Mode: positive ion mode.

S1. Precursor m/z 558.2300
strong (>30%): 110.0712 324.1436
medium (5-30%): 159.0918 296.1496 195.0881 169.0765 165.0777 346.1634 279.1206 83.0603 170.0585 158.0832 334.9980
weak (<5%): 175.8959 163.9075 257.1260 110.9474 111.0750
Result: Ion C25H32N7O8+, likely [M+H]+ of C25H31N7O8; structure open. Class: Polypeptides. (p = 0.90). Observed at 32 s.
Peak assignments: 324.1436 = C16H22NO6+; 279.1206 = C11H15N6O3+; 195.0881 = C8H11N4O2+; 169.0765 = C11H9N2+; 165.0777 = C7H9N4O+; 159.0918 = C10H11N2+; 110.0712 = C5H8N3+; 83.0603 = C4H7N2+

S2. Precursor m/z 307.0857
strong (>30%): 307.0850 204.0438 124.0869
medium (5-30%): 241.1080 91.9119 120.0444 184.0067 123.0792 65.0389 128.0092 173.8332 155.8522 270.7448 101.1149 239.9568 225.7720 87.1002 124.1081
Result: Ion C13H15N4O3S+, likely [M+H]+ of C13H14N4O3S; structure open. (p = 0.91). Observed at 141 s.
Possible structures for C13H14N4O3S [M+H]+ (probability): Cc1cc(C)nc(NS(=O)(=O)c2ccc(NC=O)cc2)n1, p=0.45; formylsulfamethin, Cc1cc(NS(=O)(=O)c2ccc(NC=O)cc2)nc(C)n1, p=0.11; C=Nc1ccc(S(=O)(=O)Nc2nc(C)cc(C)n2)cc1O (in silico), p=0.03; something else, p=0.41
Peak assignments: 307.0850 = C13H15N4O3S+ precursor; 241.1080 = C13H13N4O+ (H2O2S lost); 204.0438 = C6H10N3O3S+ (C7H5N lost); 184.0067 = C7H6NO3S+ (C6H9N3 lost); 128.0092 = C3H2N3O3+ (C10H13NS lost); 124.0869 = C6H10N3+ (C7H5NO3S lost); 123.0792 = C6H9N3+•; 120.0444 = C7H6NO+ (C6H9N3O2S lost); 65.0389 = C5H5+

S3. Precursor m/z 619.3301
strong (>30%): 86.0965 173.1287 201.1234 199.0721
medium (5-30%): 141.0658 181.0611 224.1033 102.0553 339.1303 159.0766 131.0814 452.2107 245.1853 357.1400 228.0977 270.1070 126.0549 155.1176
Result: Ion C26H47N6O11+, likely [M+H]+ of C26H46N6O11; structure open. (p = 0.93). Observed at 172 s.
Peak assignments: 452.2107 = C17H32N4O10+•; 339.1303 = C14H19N4O6+; 270.1070 = C9H14N6O4+•; 245.1853 = C12H25N2O3+; 228.0977 = C9H14N3O4+; 224.1033 = C10H14N3O3+; 201.1234 = C9H17N2O3+; 181.0611 = C8H9N2O3+; 173.1287 = C8H17N2O2+; 159.0766 = C6H11N2O3+; 155.1176 = C8H15N2O+; 141.0658 = C6H9N2O2+; 131.0814 = C5H11N2O2+; 126.0549 = C6H8NO2+; 102.0553 = C4H8NO2+; 86.0965 = C5H12N+

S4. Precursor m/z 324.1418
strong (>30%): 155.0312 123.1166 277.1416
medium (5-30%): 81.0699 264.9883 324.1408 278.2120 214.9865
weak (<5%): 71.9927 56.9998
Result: Ion C14H23NNaO6+, likely [M+Na]+ of C14H23NO6; structure open. (p = 0.94). Observed at 337 s.
Peak assignments: 324.1408 = C14H23NNaO6+ precursor; 155.0312 = C5H8NaO4+ (C9H15NO2 lost); 123.1166 = C9H15+; 81.0699 = C6H9+

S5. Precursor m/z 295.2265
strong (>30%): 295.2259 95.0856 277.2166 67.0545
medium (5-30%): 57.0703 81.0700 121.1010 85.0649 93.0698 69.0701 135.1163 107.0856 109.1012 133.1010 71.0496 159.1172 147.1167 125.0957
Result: Level 3: related to the [M+H-2H2O]+ ion of 8-hydroxy-8-(3-octyloxiran-2-yl)octanoic acid, CCCCCCCCC1OC1C(O)CCCCCCC(=O)O, with +O (+15.9949 Da). That gives C18H31O3+. Treat the relationship as a lead only. Observed at 343 s.
Peak assignments: 295.2259 = C18H31O3+ precursor; 277.2166 = C18H29O2+ (H2O lost); 159.1172 = C12H15+ (C6H16O3 lost); 147.1167 = C11H15+ (C7H16O3 lost); 135.1163 = C10H15+ (C8H16O3 lost); 133.1010 = C10H13+ (C8H18O3 lost); 125.0957 = C8H13O+ (C10H18O2 lost); 121.1010 = C9H13+ (C9H18O3 lost); 109.1012 = C8H13+ (C10H18O3 lost); 107.0856 = C8H11+ (C10H20O3 lost); 95.0856 = C7H11+; 93.0698 = C7H9+; 85.0649 = C5H9O+; 81.0700 = C6H9+; 71.0496 = C4H7O+; 69.0701 = C5H9+; 67.0545 = C5H7+; 57.0703 = C4H9+

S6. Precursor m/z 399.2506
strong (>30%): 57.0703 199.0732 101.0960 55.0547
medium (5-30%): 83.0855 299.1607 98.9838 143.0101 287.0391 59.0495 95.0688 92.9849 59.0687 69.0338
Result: Ion formula C18H40O7P+; adduct and structure open. (p = 1.00). Observed at 392 s.
Peak assignments: 299.1607 = C12H28O6P+ (C6H12O lost); 199.0732 = C6H16O5P+; 143.0101 = C2H8O5P+; 101.0960 = C6H13O+; 98.9838 = H4O4P+; 83.0855 = C6H11+; 69.0338 = C4H5O+; 59.0495 = C3H7O+; 57.0703 = C4H9+; 55.0547 = C4H7+

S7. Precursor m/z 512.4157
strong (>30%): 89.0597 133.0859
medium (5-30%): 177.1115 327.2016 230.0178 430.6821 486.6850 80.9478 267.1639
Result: Ion C26H58NO8+, likely [M+NH4]+ of C26H54O8; structure open. (p = 0.95). Observed at 419 s.
Possible structures for C26H54O8 [M+NH4]+ (probability): Dodecylheptaglycol, CCCCCCCCCCCCOCCOCCOCCOCCOCCOCCOCCO, p=0.30; CCCCCCCCCCC(C)OCCOCCOCCOCCOCCOCCOCCO (in silico), p=0.05; something else, p=0.65
Peak assignments: 327.2016 = C14H31O8+ (C12H27N lost); 177.1115 = C8H17O4+; 133.0859 = C6H13O3+; 89.0597 = C4H9O2+

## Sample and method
Species: Homo sapiens
Instrument: Q Exactive
Sample: material: blood plasma; method: C18 positive mode Q Exactive; time: Visit2; extract: methanol-water (4:1); sampling clock time: 23:15; clinical group: sleep deprivation
Study: ONR Primary - Human-Plasma
